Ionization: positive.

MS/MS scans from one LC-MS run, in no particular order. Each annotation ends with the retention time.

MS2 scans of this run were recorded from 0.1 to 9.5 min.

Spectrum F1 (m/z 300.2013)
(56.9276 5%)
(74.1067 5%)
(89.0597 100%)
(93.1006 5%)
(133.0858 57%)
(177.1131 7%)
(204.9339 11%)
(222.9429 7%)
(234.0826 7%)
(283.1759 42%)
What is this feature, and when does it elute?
[M+NH4]+ of C12H26O7: Hexaethylene glycol, OCCOCCOCCOCCOCCOCCO. Likely class: Organooxygen compounds. Confidence 0.92. It comes off at 1.6 min.
Candidates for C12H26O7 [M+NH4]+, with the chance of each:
  Hexaethylene glycol, OCCOCCOCCOCCOCCOCCO: 0.92
  other: 0.08
Fragment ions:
  283.1759: C12H27O7+
  133.0858: C6H13O3+ (*CCOCCOCCO)
  89.0597: C4H9O2+ (*CCOCCO)

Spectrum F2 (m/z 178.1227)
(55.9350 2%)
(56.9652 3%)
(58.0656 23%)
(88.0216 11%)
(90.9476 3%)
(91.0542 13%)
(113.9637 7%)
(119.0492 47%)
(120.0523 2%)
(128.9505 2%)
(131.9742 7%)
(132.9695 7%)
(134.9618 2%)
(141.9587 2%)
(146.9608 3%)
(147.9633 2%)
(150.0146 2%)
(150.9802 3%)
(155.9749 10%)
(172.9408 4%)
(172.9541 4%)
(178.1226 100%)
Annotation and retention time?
Composition C11H16NO+; not identified further. Confidence 1.00. It comes off at 1.8 min.
Candidates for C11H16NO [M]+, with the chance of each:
  trimethyl(phenacyl)azanium, C[N+](C)(C)CC(=O)c1ccccc1: 0.26
  (2-formylphenyl)methyl-trimethylazanium, C[N+](C)(C)Cc1ccccc1C=O: 0.26
  (3-formylphenyl)methyl-trimethylazanium, C[N+](C)(C)Cc1cccc(C=O)c1: 0.10
  (4-formylphenyl)methyl-trimethylazanium, C[N+](C)(C)Cc1ccc(C=O)cc1: 0.06
  other: 0.32
Fragment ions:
  178.1226: precursor
  119.0492: C8H7O+
  91.0542: C7H7+
  58.0656: C3H8N+

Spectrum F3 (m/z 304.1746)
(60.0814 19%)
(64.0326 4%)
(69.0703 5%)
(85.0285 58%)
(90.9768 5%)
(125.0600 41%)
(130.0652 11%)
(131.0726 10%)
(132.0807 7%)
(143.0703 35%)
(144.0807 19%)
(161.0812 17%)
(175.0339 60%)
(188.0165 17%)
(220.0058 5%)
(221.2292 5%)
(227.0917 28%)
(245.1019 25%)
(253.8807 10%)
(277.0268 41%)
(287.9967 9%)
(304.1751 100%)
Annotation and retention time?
[M+H]+ of CAR 7:1;O2, C14H25NO6 (rule-based lipid annotation). It comes off at 1.0 min.
Fragment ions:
  304.1751: precursor
  245.1019: C11H17O6+
  227.0917: C11H15O5+
  161.0812: C7H13O4+
  144.0807: C10H10N+
  143.0703: C7H11O3+
  132.0807: C9H10N+
  131.0726: C9H9N+•
  130.0652: C9H8N+
  125.0600: C7H9O2+
  85.0285: C4H5O2+
  69.0703: C5H9+
  60.0814: C3H10N+

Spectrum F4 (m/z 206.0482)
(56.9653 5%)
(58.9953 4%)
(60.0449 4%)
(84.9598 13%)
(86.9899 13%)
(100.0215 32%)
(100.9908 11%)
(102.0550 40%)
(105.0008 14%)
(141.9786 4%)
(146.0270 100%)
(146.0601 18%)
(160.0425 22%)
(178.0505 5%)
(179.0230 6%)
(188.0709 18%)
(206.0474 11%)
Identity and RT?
C7H12NO4S+; most likely C7H11NO4S as [M+H]+. No structure assigned. Confidence 0.96. It comes off at 1.4 min.
Candidates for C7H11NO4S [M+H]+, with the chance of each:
  CC1(CC(=O)O)NC(C(=O)O)CS1 (in silico): 0.08
  COC(=O)C1(C)NC(C(=O)O)CS1 (in silico): 0.04
  other: 0.88
Fragment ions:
  206.0474: precursor
  160.0425: C6H10NO2S+
  146.0270: C5H8NO2S+
  105.0008: C3H5O2S+
  102.0550: C4H8NO2+
  100.0215: C4H6NS+
  86.9899: C3H3OS+
  60.0449: C2H6NO+

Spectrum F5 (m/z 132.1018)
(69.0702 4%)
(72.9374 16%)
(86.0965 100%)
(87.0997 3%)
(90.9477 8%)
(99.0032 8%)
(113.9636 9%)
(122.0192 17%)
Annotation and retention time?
C6H14NO2+; most likely C6H13NO2 as [M+H]+. No structure assigned. Confidence 0.98. It comes off at 0.9 min.
Candidates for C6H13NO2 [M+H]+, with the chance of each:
  Leucine, CC(C)CC(N)C(=O)O: 0.29
  Isoleucine, CCC(C)C(N)C(=O)O: 0.12
  Norleucine, CCCCC(N)C(=O)O: 0.05
  other: 0.54
Fragment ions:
  86.0965: C5H12N+
  69.0702: C5H9+

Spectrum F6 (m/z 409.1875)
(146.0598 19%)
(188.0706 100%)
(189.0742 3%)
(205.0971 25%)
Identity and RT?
Composition C22H25N4O4+; not identified further. Confidence 0.99. It comes off at 0.8 min.
Candidates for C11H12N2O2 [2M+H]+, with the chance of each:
  Tryptophan, NC(Cc1c[nH]c2ccccc12)C(=O)O: 0.30
  other: 0.70
Fragment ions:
  205.0971: C11H13N2O2+
  188.0706: C11H10NO2+
  146.0598: C9H8NO+

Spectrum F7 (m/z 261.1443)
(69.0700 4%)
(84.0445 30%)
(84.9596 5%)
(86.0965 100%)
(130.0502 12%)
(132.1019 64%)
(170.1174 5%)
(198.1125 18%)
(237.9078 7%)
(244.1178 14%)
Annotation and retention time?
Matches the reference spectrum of gamma-Glutamylleucine. Formula C11H20N2O5, ion [M+H]+, structure C(CC(C)C)(NC(=O)CCC(N)C(=O)O)C(=O)O. No standard was run, so an isomer is possible. It comes off at 0.9 min.
Fragment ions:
  244.1178: C11H18NO5+
  198.1125: C10H16NO3+
  170.1174: C9H16NO2+
  132.1019: C6H14NO2+
  130.0502: C5H8NO3+
  86.0965: C5H12N+
  84.0445: C4H6NO+

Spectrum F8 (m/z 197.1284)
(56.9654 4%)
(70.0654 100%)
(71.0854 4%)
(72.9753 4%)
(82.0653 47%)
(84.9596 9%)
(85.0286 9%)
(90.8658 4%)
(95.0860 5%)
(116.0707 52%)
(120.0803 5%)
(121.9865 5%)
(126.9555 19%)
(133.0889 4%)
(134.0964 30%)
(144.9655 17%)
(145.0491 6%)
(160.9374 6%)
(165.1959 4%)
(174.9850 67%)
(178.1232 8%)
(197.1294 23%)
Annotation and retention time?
Composition C10H17N2O2+; not identified further. Confidence 0.92. It comes off at 0.9 min.
Fragment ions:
  197.1294: precursor
  134.0964: C9H12N+
  120.0803: C8H10N+
  116.0707: C5H10NO2+
  95.0860: C7H11+
  85.0286: C4H5O2+
  82.0653: C5H8N+
  70.0654: C4H8N+
